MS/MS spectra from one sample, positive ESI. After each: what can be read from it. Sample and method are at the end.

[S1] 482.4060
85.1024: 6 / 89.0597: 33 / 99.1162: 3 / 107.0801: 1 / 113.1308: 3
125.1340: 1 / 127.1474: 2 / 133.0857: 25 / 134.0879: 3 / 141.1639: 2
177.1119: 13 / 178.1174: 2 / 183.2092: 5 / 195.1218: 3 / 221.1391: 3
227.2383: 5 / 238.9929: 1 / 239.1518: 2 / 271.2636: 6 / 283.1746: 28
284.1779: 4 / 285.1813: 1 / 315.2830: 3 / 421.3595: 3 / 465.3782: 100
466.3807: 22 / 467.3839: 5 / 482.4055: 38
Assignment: Likely formula C25H52O7 ([M+NH4]+, ion C25H56NO7+). Class: Organooxygen compounds. Elutes at 6.7 min.
Possible structures for C25H52O7 [M+NH4]+ (probability): CCCCCCCCCCCCCOCCOCCOCCOCCOCCOCCO 0.33 | CC(C)CCCCCCCCCCOCCOCCOCCOCCOCCOCCO 0.15 | not listed 0.52
Peaks: m/z 283.1746 C12H27O7+ | m/z 465.3782 C25H53O7+ (loss of NH3) | m/z 482.4055 precursor

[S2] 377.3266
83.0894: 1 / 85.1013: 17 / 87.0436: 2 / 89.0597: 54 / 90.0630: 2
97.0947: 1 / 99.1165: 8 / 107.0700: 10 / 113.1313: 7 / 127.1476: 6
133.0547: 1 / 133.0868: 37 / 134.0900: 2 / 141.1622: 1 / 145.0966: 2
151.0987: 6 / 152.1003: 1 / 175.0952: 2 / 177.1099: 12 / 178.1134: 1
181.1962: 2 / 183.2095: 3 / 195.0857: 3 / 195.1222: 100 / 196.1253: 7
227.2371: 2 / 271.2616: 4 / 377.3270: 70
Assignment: Likely formula C21H44O5 ([M+H]+, ion C21H45O5+). Class: Organooxygen compounds. Elutes at 6.7 min.
Possible structures for C21H44O5 [M+H]+ (probability): 2-[2-[2-(2-tridecoxyethoxy)ethoxy]ethoxy]ethanol, CCCCCCCCCCCCCOCCOCCOCCOCCO 0.43 | 2-[2-[2-[2-(11-methyldodecoxy)ethoxy]ethoxy]ethoxy]ethanol, CC(C)CCCCCCCCCCOCCOCCOCCOCCO 0.05 | not listed 0.52
Peaks: m/z 85.1013 C6H13+ | m/z 99.1165 C7H15+ | m/z 107.0700 C4H11O3+ | m/z 127.1476 C9H19+ | m/z 195.1222 C8H19O5+ | m/z 271.2616 C17H35O2+ | m/z 377.3270 precursor

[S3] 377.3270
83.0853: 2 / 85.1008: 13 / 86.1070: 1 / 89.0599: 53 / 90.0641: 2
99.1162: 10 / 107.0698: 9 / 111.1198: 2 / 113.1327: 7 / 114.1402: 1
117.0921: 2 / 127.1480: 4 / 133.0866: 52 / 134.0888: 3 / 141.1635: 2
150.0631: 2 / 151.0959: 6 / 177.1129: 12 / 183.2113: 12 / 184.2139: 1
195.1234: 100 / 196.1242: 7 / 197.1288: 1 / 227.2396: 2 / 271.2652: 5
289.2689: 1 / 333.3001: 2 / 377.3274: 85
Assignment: Likely formula C21H44O5 ([M+H]+, ion C21H45O5+). Class: Organooxygen compounds. Elutes at 6.7 min.
Possible structures for C21H44O5 [M+H]+ (probability): 2-[2-[2-(2-tridecoxyethoxy)ethoxy]ethoxy]ethanol, CCCCCCCCCCCCCOCCOCCOCCOCCO 0.43 | 2-[2-[2-[2-(11-methyldodecoxy)ethoxy]ethoxy]ethoxy]ethanol, CC(C)CCCCCCCCCCOCCOCCOCCOCCO 0.05 | not listed 0.52
Peaks: m/z 85.1008 C6H13+ | m/z 99.1162 C7H15+ | m/z 107.0698 C4H11O3+ | m/z 113.1327 C8H17+ | m/z 127.1480 C9H19+ | m/z 151.0959 C6H15O4+ | m/z 183.2113 C13H27+ | m/z 195.1234 C8H19O5+ | m/z 377.3274 precursor

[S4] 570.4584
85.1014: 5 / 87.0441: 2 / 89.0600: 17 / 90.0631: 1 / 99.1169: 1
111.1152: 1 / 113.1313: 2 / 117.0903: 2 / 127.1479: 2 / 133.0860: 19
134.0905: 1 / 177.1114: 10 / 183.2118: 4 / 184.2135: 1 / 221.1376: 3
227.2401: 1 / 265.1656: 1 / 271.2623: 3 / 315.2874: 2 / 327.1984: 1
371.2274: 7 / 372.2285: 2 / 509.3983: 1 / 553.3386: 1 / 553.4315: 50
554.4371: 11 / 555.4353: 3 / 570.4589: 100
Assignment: Likely formula C29H60O9 ([M+NH4]+, ion C29H64NO9+). Class: Organooxygen compounds. Elutes at 6.7 min.
Possible structures for C29H60O9 [M+NH4]+ (probability): CCCCCCCCCCCCCOCCOCCOCCOCCOCCOCCOCCOCCO 0.33 | CC(C)CCCCCCCCCCOCCOCCOCCOCCOCCOCCOCCOCCO 0.07 | not listed 0.60
Peaks: m/z 85.1014 C6H13+ | m/z 89.0600 C4H9O2+ | m/z 133.0860 C6H13O3+ | m/z 177.1114 C8H17O4+ | m/z 221.1376 C10H21O5+ | m/z 271.2623 C17H35O2+ | m/z 371.2274 C16H35O9+ | m/z 553.4315 C29H61O9+ (loss of NH3) | m/z 570.4589 precursor

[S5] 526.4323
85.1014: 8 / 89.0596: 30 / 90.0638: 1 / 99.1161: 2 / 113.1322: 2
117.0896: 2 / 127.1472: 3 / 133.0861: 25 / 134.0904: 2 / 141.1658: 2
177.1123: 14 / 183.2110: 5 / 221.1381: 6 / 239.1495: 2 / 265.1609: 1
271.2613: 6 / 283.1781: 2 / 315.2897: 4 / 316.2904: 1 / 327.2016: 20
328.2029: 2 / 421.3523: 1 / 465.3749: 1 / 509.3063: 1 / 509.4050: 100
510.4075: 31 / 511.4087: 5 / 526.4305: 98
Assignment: Likely formula C27H56O8 ([M+NH4]+, ion C27H60NO8+). Class: Organooxygen compounds. Elutes at 6.8 min.
Possible structures for C27H56O8 [M+NH4]+ (probability): CCCCCCCCCCCCCOCCOCCOCCOCCOCCOCCOCCO 0.23 | CC(C)CCCCCCCCCCOCCOCCOCCOCCOCCOCCOCCO 0.16 | not listed 0.61
Peaks: m/z 85.1014 C6H13+ | m/z 183.2110 C13H27+ | m/z 327.2016 C14H31O8+ | m/z 509.4050 C27H57O8+ (loss of NH3) | m/z 526.4305 precursor

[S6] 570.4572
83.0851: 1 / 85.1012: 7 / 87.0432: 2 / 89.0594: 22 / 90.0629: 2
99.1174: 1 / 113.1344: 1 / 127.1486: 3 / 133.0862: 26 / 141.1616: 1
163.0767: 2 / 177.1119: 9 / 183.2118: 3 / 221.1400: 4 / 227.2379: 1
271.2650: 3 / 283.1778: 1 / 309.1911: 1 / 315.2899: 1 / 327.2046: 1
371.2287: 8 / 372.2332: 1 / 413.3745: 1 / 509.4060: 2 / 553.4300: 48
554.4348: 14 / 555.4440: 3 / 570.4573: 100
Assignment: Likely formula C29H60O9 ([M+NH4]+, ion C29H64NO9+). Class: Organooxygen compounds. Elutes at 6.8 min.
Possible structures for C29H60O9 [M+NH4]+ (probability): CCCCCCCCCCCCCOCCOCCOCCOCCOCCOCCOCCOCCO 0.33 | CC(C)CCCCCCCCCCOCCOCCOCCOCCOCCOCCOCCOCCO 0.07 | not listed 0.60
Peaks: m/z 85.1012 C6H13+ | m/z 87.0432 C4H7O2+ | m/z 89.0594 C4H9O2+ | m/z 127.1486 C9H19+ | m/z 133.0862 C6H13O3+ | m/z 177.1119 C8H17O4+ | m/z 371.2287 C16H35O9+ | m/z 509.4060 C27H57O8+ (loss of C2H7NO) | m/z 553.4300 C29H61O9+ (loss of NH3) | m/z 570.4573 precursor

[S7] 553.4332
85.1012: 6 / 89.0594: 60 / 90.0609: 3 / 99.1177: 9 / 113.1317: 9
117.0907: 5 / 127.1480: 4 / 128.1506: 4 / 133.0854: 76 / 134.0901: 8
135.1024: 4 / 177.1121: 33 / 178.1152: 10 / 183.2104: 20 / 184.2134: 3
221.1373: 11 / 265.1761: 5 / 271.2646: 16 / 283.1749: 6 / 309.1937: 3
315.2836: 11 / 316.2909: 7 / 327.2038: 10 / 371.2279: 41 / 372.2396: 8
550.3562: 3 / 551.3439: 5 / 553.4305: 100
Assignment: Likely formula C29H60O9 ([M+H]+, ion C29H61O9+). Class: Organooxygen compounds. Elutes at 6.8 min.
Possible structures for C29H60O9 [M+H]+ (probability): CCCCCCCCCCCCCOCCOCCOCCOCCOCCOCCOCCOCCO 0.36 | CC(C)CCCCCCCCCCOCCOCCOCCOCCOCCOCCOCCOCCO 0.05 | not listed 0.59
Peaks: m/z 85.1012 C6H13+ | m/z 89.0594 C4H9O2+ | m/z 99.1177 C7H15+ | m/z 113.1317 C8H17+ | m/z 117.0907 C6H13O2+ | m/z 127.1480 C9H19+ | m/z 133.0854 C6H13O3+ | m/z 135.1024 C6H15O3+ | m/z 177.1121 C8H17O4+ | m/z 183.2104 C13H27+ | m/z 221.1373 C10H21O5+ | m/z 283.1749 C12H27O7+ | m/z 371.2279 C16H35O9+ | m/z 553.4305 precursor

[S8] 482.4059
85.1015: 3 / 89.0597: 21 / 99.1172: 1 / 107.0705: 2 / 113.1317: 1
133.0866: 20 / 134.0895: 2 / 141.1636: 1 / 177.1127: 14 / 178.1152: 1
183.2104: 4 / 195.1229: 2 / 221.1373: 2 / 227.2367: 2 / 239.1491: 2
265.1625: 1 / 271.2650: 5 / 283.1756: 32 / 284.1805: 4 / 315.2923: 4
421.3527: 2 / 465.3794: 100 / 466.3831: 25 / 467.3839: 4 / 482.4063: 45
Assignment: Likely formula C25H52O7 ([M+NH4]+, ion C25H56NO7+). Class: Organooxygen compounds. Elutes at 6.8 min.
Possible structures for C25H52O7 [M+NH4]+ (probability): CCCCCCCCCCCCCOCCOCCOCCOCCOCCOCCO 0.33 | CC(C)CCCCCCCCCCOCCOCCOCCOCCOCCOCCO 0.15 | not listed 0.52
Peaks: m/z 183.2104 C13H27+ | m/z 283.1756 C12H27O7+ | m/z 465.3794 C25H53O7+ (loss of NH3) | m/z 482.4063 precursor

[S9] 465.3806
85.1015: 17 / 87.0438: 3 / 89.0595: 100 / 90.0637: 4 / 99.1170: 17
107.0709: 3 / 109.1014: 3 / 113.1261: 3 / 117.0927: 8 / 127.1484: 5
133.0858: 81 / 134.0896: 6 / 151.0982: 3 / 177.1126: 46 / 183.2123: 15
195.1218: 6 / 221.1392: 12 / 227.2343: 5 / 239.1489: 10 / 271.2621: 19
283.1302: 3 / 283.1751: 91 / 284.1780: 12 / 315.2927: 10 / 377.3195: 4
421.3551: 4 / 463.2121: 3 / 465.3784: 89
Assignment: Likely formula C25H52O7 ([M+H]+, ion C25H53O7+). Elutes at 6.8 min.
Possible structures for C25H52O7 [M+H]+ (probability): CCCCCCCCCCCCCOCCOCCOCCOCCOCCOCCO 0.34 | CC(C)CCCCCCCCCCOCCOCCOCCOCCOCCOCCO 0.13 | not listed 0.53
Peaks: m/z 85.1015 C6H13+ | m/z 99.1170 C7H15+ | m/z 127.1484 C9H19+ | m/z 195.1218 C8H19O5+ | m/z 239.1489 C10H23O6+ | m/z 271.2621 C17H35O2+ | m/z 283.1751 C12H27O7+ | m/z 465.3784 precursor

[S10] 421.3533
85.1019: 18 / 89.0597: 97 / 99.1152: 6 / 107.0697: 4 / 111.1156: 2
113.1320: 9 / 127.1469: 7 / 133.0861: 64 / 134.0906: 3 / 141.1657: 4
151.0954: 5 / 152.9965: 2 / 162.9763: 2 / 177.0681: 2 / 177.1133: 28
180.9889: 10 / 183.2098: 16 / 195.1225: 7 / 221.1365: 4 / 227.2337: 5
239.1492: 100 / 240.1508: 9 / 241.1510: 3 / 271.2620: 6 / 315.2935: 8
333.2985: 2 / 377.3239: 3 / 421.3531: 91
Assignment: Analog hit: Laureth-5 | CCCCCCCCCCCCOCCOCCOCCOCCOCCO | [M+H]+ | delta +14.0157 | +CH2. Ion C23H49O6+, neutral C23H48O6. Likely change: one more CH2 (methylated form or homolog). Treat the relationship as a lead only. Elutes at 6.8 min.
Peaks: m/z 85.1019 C6H13+ | m/z 113.1320 C8H17+ | m/z 183.2098 C13H27+ | m/z 195.1225 C8H19O5+ | m/z 239.1492 C10H23O6+ | m/z 421.3531 precursor

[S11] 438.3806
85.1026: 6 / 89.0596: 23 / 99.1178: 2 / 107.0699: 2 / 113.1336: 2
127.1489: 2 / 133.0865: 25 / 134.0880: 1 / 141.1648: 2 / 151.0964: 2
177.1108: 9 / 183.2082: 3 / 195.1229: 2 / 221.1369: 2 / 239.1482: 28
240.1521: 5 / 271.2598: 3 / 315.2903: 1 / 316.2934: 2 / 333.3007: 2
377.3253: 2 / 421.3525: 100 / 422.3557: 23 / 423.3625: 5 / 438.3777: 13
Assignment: Likely formula C23H48O6 ([M+NH4]+, ion C23H52NO6+). Class: Organooxygen compounds. Elutes at 6.8 min.
Possible structures for C23H48O6 [M+NH4]+ (probability): 2-[2-[2-[2-(2-tridecoxyethoxy)ethoxy]ethoxy]ethoxy]ethanol, CCCCCCCCCCCCCOCCOCCOCCOCCOCCO 0.37 | CCCCCCCCCCC(C)COCCOCCOCCOCCOCCO (in silico) 0.03 | not listed 0.60
Peaks: m/z 239.1482 C10H23O6+ | m/z 421.3525 C23H49O6+ (loss of NH3) | m/z 438.3777 precursor

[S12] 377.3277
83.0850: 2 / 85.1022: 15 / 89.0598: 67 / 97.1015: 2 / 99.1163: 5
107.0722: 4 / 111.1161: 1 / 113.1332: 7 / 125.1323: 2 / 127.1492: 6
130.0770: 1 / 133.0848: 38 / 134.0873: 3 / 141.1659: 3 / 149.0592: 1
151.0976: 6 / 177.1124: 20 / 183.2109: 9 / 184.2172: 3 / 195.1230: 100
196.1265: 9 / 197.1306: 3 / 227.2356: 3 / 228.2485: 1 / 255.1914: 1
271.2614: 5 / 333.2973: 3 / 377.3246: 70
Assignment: Likely formula C21H44O5 ([M+H]+, ion C21H45O5+). Class: Organooxygen compounds. Elutes at 6.8 min.
Possible structures for C21H44O5 [M+H]+ (probability): 2-[2-[2-(2-tridecoxyethoxy)ethoxy]ethoxy]ethanol, CCCCCCCCCCCCCOCCOCCOCCOCCO 0.43 | 2-[2-[2-[2-(11-methyldodecoxy)ethoxy]ethoxy]ethoxy]ethanol, CC(C)CCCCCCCCCCOCCOCCOCCOCCO 0.05 | not listed 0.52
Peaks: m/z 99.1163 C7H15+ | m/z 113.1332 C8H17+ | m/z 183.2109 C13H27+ | m/z 195.1230 C8H19O5+ | m/z 271.2614 C17H35O2+ | m/z 377.3246 precursor

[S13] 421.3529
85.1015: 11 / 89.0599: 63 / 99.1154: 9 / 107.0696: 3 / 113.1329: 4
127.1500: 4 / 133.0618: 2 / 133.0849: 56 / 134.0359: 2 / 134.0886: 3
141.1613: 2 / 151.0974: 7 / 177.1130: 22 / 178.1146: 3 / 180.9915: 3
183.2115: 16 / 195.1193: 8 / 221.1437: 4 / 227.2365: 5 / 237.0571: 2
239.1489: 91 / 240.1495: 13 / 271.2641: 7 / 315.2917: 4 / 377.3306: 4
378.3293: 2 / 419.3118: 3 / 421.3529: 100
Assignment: Likely formula C23H48O6 ([M+H]+, ion C23H49O6+). Class: Organooxygen compounds. Elutes at 6.8 min.
Possible structures for C23H48O6 [M+H]+ (probability): 2-[2-[2-[2-(2-tridecoxyethoxy)ethoxy]ethoxy]ethoxy]ethanol, CCCCCCCCCCCCCOCCOCCOCCOCCOCCO 0.46 | CC(C)CC(C)CC(C)CC(C)COCCOCCOCCOCCOCCO 0.04 | CC(C)CC(C)CCCC(C)CCOCCOCCOCCOCCOCCO 0.03 | not listed 0.47
Peaks: m/z 85.1015 C6H13+ | m/z 113.1329 C8H17+ | m/z 183.2115 C13H27+ | m/z 227.2365 C15H31O+ | m/z 239.1489 C10H23O6+ | m/z 271.2641 C17H35O2+ | m/z 421.3529 precursor

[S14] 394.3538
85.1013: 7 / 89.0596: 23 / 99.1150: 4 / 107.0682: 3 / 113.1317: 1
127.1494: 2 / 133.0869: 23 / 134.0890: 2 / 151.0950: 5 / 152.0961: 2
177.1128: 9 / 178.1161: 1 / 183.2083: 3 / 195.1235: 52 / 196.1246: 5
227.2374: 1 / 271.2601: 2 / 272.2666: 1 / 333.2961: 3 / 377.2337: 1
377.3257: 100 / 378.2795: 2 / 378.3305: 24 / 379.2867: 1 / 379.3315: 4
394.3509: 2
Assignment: Likely formula C21H44O5 ([M+NH4]+, ion C21H48NO5+). Class: Organooxygen compounds. Elutes at 6.8 min.
Possible structures for C21H44O5 [M+NH4]+ (probability): 2-[2-[2-(2-tridecoxyethoxy)ethoxy]ethoxy]ethanol, CCCCCCCCCCCCCOCCOCCOCCOCCO 0.26 | 2-[2-[2-[2-(11-methyldodecoxy)ethoxy]ethoxy]ethoxy]ethanol, CC(C)CCCCCCCCCCOCCOCCOCCOCCO 0.03 | not listed 0.71
Peaks: m/z 85.1013 C6H13+ | m/z 195.1235 C8H19O5+ | m/z 377.3257 C21H45O5+ (loss of NH3) | m/z 394.3509 precursor

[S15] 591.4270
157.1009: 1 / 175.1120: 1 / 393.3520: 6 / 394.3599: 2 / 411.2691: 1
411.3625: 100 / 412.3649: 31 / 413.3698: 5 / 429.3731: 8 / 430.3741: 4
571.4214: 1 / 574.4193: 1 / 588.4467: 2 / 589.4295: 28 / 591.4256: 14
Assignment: Likely formula C35H58O7 ([M+H]+, ion C35H59O7+). Elutes at 7.1 min.
Possible structures for C35H58O7 [M+H]+ (probability): CCC(CCC(C)C1CCC2C3C(=O)C=C4CC(OC5OC(CO)C(O)C(O)C5O)CCC4(C)C3CCC12C)C(C)C 0.47 | not listed 0.53
Peaks: m/z 393.3520 C29H45+ | m/z 411.3625 C29H47O+ | m/z 429.3731 C29H49O2+ | m/z 591.4256 precursor

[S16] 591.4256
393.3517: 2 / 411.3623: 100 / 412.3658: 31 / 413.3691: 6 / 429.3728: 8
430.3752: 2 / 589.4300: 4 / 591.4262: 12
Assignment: Likely formula C35H58O7 ([M+H]+, ion C35H59O7+). Elutes at 7.1 min.
Possible structures for C35H58O7 [M+H]+ (probability): CCC(CCC(C)C1CCC2C3C(=O)C=C4CC(OC5OC(CO)C(O)C(O)C5O)CCC4(C)C3CCC12C)C(C)C 0.47 | not listed 0.53
Peaks: m/z 411.3623 C29H47O+ | m/z 429.3728 C29H49O2+ | m/z 591.4262 precursor

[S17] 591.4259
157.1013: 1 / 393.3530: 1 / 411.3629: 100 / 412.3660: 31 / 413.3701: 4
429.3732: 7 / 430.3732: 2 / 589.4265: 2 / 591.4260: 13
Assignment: Likely formula C35H58O7 ([M+H]+, ion C35H59O7+). Elutes at 7.1 min.
Possible structures for C35H58O7 [M+H]+ (probability): CCC(CCC(C)C1CCC2C3C(=O)C=C4CC(OC5OC(CO)C(O)C(O)C5O)CCC4(C)C3CCC12C)C(C)C 0.47 | not listed 0.53
Peaks: m/z 411.3629 C29H47O+ | m/z 429.3732 C29H49O2+ | m/z 591.4260 precursor

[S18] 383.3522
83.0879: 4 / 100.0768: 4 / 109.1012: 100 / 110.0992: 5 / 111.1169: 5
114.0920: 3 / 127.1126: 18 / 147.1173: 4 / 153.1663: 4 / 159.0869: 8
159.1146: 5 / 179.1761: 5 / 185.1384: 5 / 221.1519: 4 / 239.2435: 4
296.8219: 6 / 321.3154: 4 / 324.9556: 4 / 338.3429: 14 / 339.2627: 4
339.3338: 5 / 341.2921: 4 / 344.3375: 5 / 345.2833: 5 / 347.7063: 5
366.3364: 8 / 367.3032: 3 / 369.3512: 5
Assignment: The ion is C24H47O3+. Elutes at 7.8 min.
Peaks: m/z 109.1012 C8H13+ | m/z 111.1169 C8H15+ | m/z 127.1126 C8H15O+

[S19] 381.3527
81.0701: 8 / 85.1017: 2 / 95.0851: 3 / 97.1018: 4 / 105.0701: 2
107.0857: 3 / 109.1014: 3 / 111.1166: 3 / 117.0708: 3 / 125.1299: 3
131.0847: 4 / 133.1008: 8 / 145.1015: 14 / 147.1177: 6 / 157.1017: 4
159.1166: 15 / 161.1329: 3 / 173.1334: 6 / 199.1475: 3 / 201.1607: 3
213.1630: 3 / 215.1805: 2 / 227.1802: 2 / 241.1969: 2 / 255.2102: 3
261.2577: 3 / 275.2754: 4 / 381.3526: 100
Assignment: The ion is C28H45+. Class: Steroids and steroid derivatives. Elutes at 8.1 min.
Peaks: m/z 81.0701 C6H9+ | m/z 85.1017 C6H13+ | m/z 95.0851 C7H11+ | m/z 97.1018 C7H13+ | m/z 105.0701 C8H9+ | m/z 107.0857 C8H11+ | m/z 109.1014 C8H13+ | m/z 111.1166 C8H15+ | m/z 131.0847 C10H11+ | m/z 133.1008 C10H13+ | m/z 145.1015 C11H13+ | m/z 147.1177 C11H15+ | m/z 157.1017 C12H13+ | m/z 159.1166 C12H15+ | m/z 161.1329 C12H17+ | m/z 199.1475 C15H19+ | m/z 213.1630 C16H21+ | m/z 215.1805 C16H23+ | m/z 227.1802 C17H23+ | m/z 255.2102 C19H27+ | m/z 261.2577 C19H33+ | m/z 381.3526 precursor

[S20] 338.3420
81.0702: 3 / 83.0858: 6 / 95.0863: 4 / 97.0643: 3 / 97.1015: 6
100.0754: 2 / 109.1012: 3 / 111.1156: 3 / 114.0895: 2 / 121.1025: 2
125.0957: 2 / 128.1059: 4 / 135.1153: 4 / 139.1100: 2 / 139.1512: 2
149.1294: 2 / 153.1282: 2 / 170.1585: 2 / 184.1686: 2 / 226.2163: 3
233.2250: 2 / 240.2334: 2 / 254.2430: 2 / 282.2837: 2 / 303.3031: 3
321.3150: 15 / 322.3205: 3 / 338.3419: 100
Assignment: Likely formula C22H43NO ([M+H]+, ion C22H44NO+). Class: Fatty Acyls. Elutes at 8.3 min.
Peaks: m/z 81.0702 C6H9+ | m/z 83.0858 C6H11+ | m/z 95.0863 C7H11+ | m/z 97.0643 C6H9O+ | m/z 97.1015 C7H13+ | m/z 100.0754 C5H10NO+ | m/z 109.1012 C8H13+ | m/z 125.0957 C8H13O+ | m/z 153.1282 C10H17O+ | m/z 184.1686 C11H22NO+ | m/z 226.2163 C14H28NO+ | m/z 240.2334 C15H30NO+ (loss of C7H14) | m/z 303.3031 C22H39+ (loss of H2O + NH3) | m/z 321.3150 C22H41O+ (loss of NH3) | m/z 338.3419 precursor

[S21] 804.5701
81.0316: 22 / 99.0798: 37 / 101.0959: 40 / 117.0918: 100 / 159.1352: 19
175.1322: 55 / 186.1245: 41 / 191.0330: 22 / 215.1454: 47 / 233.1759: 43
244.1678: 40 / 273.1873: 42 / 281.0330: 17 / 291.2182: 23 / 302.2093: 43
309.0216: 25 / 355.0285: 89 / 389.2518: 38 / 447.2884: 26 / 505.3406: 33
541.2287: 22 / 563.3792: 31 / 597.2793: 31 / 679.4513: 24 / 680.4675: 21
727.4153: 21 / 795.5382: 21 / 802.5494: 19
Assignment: No annotation. Elutes at 8.7 min.

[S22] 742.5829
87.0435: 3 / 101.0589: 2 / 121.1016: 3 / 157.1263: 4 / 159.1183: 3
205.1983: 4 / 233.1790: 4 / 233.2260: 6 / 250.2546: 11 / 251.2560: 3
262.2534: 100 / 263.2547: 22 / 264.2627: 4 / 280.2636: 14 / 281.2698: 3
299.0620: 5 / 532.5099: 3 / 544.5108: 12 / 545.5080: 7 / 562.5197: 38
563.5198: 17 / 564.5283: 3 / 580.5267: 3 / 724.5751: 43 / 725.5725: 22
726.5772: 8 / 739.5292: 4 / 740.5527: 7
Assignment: Likely formula C42H79NO9 ([M+H]+, ion C42H80NO9+). Class: Sphingolipids. Elutes at 9.0 min.
Peaks: m/z 233.2260 C17H29+ | m/z 262.2534 C18H32N+ | m/z 280.2636 C18H34NO+ | m/z 544.5108 C36H66NO2+ | m/z 545.5080 C40H65+ | m/z 562.5197 C36H68NO3+ | m/z 563.5198 C40H67O+ | m/z 724.5751 C42H78NO8+ (loss of H2O)

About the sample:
Organism: Homo sapiens
Acquired on: maXis
Study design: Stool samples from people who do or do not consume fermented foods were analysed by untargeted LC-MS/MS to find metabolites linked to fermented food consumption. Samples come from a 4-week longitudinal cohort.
Sample metadata: material: feces
Title: Danone fermentation study
